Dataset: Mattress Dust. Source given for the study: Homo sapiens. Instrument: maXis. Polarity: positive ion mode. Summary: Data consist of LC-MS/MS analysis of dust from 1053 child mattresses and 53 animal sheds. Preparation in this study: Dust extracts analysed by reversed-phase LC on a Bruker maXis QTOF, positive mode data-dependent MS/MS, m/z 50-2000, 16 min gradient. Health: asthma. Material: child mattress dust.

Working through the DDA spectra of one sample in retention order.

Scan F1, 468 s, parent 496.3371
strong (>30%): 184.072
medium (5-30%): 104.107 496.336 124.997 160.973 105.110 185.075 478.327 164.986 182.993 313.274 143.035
LPC 16:0, C24H50NO7P, [M+H]+; lysophosphatidylcholine by its class-specific fragments.

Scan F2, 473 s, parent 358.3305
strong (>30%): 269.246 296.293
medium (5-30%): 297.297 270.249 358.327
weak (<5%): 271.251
Ion formula C21H44NO3+; adduct and structure open. Class: Fatty Acyls. (p = 0.99)

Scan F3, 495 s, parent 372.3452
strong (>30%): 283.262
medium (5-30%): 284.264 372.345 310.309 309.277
Ion formula C22H46NO3+; adduct and structure open. (p = 0.98)

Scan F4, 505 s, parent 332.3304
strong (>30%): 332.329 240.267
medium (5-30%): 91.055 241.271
[M]+ of C23H42N: Benzyl-dimethyl-tetradecylammonium, CCCCCCCCCCCCCC[N+](C)(C)Cc1ccccc1, or an isomer much like it. Class: Benzene and substituted derivatives. (p = 0.97).
Candidates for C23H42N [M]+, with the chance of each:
  Benzyl-dimethyl-tetradecylammonium, CCCCCCCCCCCCCC[N+](C)(C)Cc1ccccc1, p=0.97
  none of these, p=0.03

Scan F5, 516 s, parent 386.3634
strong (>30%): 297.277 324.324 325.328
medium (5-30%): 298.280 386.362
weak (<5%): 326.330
Ion formula C23H48NO3+; adduct and structure open. Class: Fatty Acyls. (p = 0.91)

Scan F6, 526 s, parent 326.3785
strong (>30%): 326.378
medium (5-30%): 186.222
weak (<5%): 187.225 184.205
[M]+ of C22H48N: Didecyl-dimethylammonium, CCCCCCCCCC[N+](C)(C)CCCCCCCCCC, or an isomer much like it. Class: Organonitrogen compounds. (p = 0.96).
Candidates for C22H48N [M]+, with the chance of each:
  Didecyl-dimethylammonium, CCCCCCCCCC[N+](C)(C)CCCCCCCCCC, p=0.96
  none of these, p=0.04

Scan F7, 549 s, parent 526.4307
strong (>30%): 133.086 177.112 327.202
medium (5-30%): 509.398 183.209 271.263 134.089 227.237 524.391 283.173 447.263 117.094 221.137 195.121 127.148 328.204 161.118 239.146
C27H60NO8+; most likely C27H56O8 as [M+NH4]+. No structure assigned. Class: Organooxygen compounds. (p = 0.98).
Candidates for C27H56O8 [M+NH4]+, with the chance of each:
  CCCCCCCCCCCCCOCCOCCOCCOCCOCCOCCOCCO, p=0.23
  CC(C)CCCCCCCCCCOCCOCCOCCOCCOCCOCCOCCO, p=0.15
  none of these, p=0.62

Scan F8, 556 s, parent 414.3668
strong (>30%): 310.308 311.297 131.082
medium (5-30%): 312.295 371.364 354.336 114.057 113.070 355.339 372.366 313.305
C23H48N3O3+; most likely C23H47N3O3 as [M+H]+. No structure assigned. (p = 0.91).
Candidates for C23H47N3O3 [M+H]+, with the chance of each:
  N-[2-[carbamoyl(2-hydroxyethyl)amino]ethyl]octadecanamide, CCCCCCCCCCCCCCCCCC(=O)NCCN(CCO)C(N)=O, p=0.48
  none of these, p=0.52

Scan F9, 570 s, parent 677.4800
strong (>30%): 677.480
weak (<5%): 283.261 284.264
C34H70NaO11+; most likely C34H70O11 as [M+Na]+. No structure assigned. Class: Organooxygen compounds. Another ion of the same compound would help confirm this. (p = 0.92)

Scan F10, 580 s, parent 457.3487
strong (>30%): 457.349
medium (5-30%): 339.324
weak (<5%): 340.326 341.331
C24H50NaO6+; most likely C24H50O6 as [M+Na]+. No structure assigned. Class: Organooxygen compounds. Another ion of the same compound would help confirm this. (p = 0.91)
